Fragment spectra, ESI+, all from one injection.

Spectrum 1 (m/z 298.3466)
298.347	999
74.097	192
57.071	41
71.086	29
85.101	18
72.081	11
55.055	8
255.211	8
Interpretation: The ion is C20H44N+. Class: Organonitrogen compounds. tR 746 s.
Peaks: m/z 55.055 C4H7+; m/z 57.071 C4H9+; m/z 71.086 C5H11+; m/z 72.081 C4H10N+; m/z 74.097 C4H12N+; m/z 85.101 C6H13+; m/z 298.347 C20H44N+ (precursor)

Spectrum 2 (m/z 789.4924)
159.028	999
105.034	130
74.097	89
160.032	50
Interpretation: Not annotated. tR 760 s.

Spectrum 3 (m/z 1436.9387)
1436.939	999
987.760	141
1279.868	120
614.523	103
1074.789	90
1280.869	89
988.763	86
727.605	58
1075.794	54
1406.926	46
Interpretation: Unassigned. tR 780 s.

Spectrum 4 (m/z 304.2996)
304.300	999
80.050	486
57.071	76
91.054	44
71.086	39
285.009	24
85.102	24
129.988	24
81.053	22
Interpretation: Cetylpyridinium, CCCCCCCCCCCCCCCC[n+]1ccccc1 or a close isomer (C21H38N, [M]+). Class: Pyridines and derivatives. tR 762 s.
Ranked candidates for C21H38N [M]+: 0.92 Cetylpyridinium, CCCCCCCCCCCCCCCC[n+]1ccccc1; 0.08 none of these
Peaks: m/z 57.071 C4H9+; m/z 71.086 C5H11+; m/z 80.050 C5H6N+; m/z 85.102 C6H13+; m/z 91.054 C7H7+; m/z 304.300 C21H38N+ (precursor)

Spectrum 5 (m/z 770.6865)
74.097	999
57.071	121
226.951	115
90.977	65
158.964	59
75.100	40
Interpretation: Unknown. tR 778 s.

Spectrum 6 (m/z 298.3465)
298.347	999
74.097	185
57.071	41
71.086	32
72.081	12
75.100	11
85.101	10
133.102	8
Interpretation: The ion is C20H44N+. Class: Organonitrogen compounds. tR 770 s.
Peaks: m/z 57.071 C4H9+; m/z 71.086 C5H11+; m/z 72.081 C4H10N+; m/z 74.097 C4H12N+; m/z 85.101 C6H13+; m/z 298.347 C20H44N+ (precursor)

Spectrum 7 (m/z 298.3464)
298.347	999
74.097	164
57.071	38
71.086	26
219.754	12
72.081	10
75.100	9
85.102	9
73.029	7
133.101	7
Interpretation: The ion is C20H44N+. Class: Organonitrogen compounds. tR 781 s.
Peaks: m/z 57.071 C4H9+; m/z 71.086 C5H11+; m/z 72.081 C4H10N+; m/z 74.097 C4H12N+; m/z 85.102 C6H13+; m/z 298.347 C20H44N+ (precursor)

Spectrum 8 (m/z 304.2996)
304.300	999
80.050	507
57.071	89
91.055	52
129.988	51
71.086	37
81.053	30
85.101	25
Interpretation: Cetylpyridinium, CCCCCCCCCCCCCCCC[n+]1ccccc1 or a close isomer (C21H38N, [M]+). Class: Pyridines and derivatives. tR 768 s.
Ranked candidates for C21H38N [M]+: 0.93 Cetylpyridinium, CCCCCCCCCCCCCCCC[n+]1ccccc1; 0.07 none of these
Peaks: m/z 57.071 C4H9+; m/z 71.086 C5H11+; m/z 80.050 C5H6N+; m/z 85.101 C6H13+; m/z 91.055 C7H7+; m/z 304.300 C21H38N+ (precursor)

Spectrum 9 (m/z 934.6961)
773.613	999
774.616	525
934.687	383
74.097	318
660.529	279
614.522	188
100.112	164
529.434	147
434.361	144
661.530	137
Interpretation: Unknown. tR 753 s.

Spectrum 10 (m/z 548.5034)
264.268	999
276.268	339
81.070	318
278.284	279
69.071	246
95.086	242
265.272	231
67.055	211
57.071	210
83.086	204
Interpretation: Level 3: Cer 35:3;O2 | C35H65NO3 | [M+H]+. tR 747 s.
Peaks: m/z 57.071 C4H9+; m/z 67.055 C5H7+; m/z 69.071 C5H9+; m/z 81.070 C6H9+; m/z 83.086 C6H11+; m/z 95.086 C7H11+; m/z 264.268 C18H34N+; m/z 276.268 C19H34N+; m/z 278.284 C19H36N+

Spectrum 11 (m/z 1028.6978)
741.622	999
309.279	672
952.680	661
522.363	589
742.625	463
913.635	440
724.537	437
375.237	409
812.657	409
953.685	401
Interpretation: No confident match or formula. tR 749 s.

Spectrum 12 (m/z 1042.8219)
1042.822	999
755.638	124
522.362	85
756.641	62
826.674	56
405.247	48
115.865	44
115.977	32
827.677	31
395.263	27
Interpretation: No confident match or formula. tR 783 s.

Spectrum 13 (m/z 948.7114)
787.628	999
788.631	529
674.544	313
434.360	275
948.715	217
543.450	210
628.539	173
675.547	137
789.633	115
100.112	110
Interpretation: No annotation. tR 771 s.

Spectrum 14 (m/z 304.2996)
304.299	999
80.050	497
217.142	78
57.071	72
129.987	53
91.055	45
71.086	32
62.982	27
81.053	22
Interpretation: Cetylpyridinium, CCCCCCCCCCCCCCCC[n+]1ccccc1 or a close isomer (C21H38N, [M]+). Class: Pyridines and derivatives. tR 780 s.
Ranked candidates for C21H38N [M]+: 0.92 Cetylpyridinium, CCCCCCCCCCCCCCCC[n+]1ccccc1; 0.08 none of these
Peaks: m/z 57.071 C4H9+; m/z 71.086 C5H11+; m/z 80.050 C5H6N+; m/z 91.055 C7H7+; m/z 304.299 C21H38N+ (precursor)

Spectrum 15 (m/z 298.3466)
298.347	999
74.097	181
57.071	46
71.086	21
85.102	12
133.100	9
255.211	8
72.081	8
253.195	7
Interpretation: The ion is C20H44N+. Class: Organonitrogen compounds. tR 752 s.
Peaks: m/z 57.071 C4H9+; m/z 71.086 C5H11+; m/z 72.081 C4H10N+; m/z 74.097 C4H12N+; m/z 85.102 C6H13+; m/z 298.347 C20H44N+ (precursor)

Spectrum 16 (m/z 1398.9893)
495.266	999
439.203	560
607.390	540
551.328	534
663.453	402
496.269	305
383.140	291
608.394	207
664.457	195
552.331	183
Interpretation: Unassigned. tR 783 s.

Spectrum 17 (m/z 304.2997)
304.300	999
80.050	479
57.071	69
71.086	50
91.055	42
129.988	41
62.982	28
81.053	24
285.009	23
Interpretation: Cetylpyridinium, CCCCCCCCCCCCCCCC[n+]1ccccc1 or a close isomer (C21H38N, [M]+). Class: Pyridines and derivatives. tR 774 s.
Ranked candidates for C21H38N [M]+: 0.92 Cetylpyridinium, CCCCCCCCCCCCCCCC[n+]1ccccc1; 0.08 none of these
Peaks: m/z 57.071 C4H9+; m/z 71.086 C5H11+; m/z 80.050 C5H6N+; m/z 91.055 C7H7+; m/z 304.300 C21H38N+ (precursor)

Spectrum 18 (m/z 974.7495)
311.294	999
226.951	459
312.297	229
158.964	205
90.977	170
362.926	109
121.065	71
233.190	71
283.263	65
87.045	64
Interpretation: No confident match or formula. tR 782 s.

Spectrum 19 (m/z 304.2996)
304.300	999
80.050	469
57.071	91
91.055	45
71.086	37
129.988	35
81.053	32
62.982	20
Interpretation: Cetylpyridinium, CCCCCCCCCCCCCCCC[n+]1ccccc1 or a close isomer (C21H38N, [M]+). Class: Pyridines and derivatives. tR 749 s.
Ranked candidates for C21H38N [M]+: 0.92 Cetylpyridinium, CCCCCCCCCCCCCCCC[n+]1ccccc1; 0.08 none of these
Peaks: m/z 57.071 C4H9+; m/z 71.086 C5H11+; m/z 80.050 C5H6N+; m/z 91.055 C7H7+; m/z 304.300 C21H38N+ (precursor)

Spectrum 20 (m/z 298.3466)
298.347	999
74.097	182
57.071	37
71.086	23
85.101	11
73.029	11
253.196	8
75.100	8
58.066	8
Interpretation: The ion is C20H44N+. Class: Organonitrogen compounds. tR 761 s.
Peaks: m/z 57.071 C4H9+; m/z 58.066 C3H8N+; m/z 71.086 C5H11+; m/z 74.097 C4H12N+; m/z 85.101 C6H13+; m/z 298.347 C20H44N+ (precursor)

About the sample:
Source given for the study: environmental samples
MS platform: Q Exactive HF
Study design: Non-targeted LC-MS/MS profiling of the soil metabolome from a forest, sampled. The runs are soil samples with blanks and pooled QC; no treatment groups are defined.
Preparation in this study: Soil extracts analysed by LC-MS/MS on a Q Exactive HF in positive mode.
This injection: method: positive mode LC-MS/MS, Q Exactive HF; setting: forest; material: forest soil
Project: Tuebingen Forest Soil Meta-Metabolome
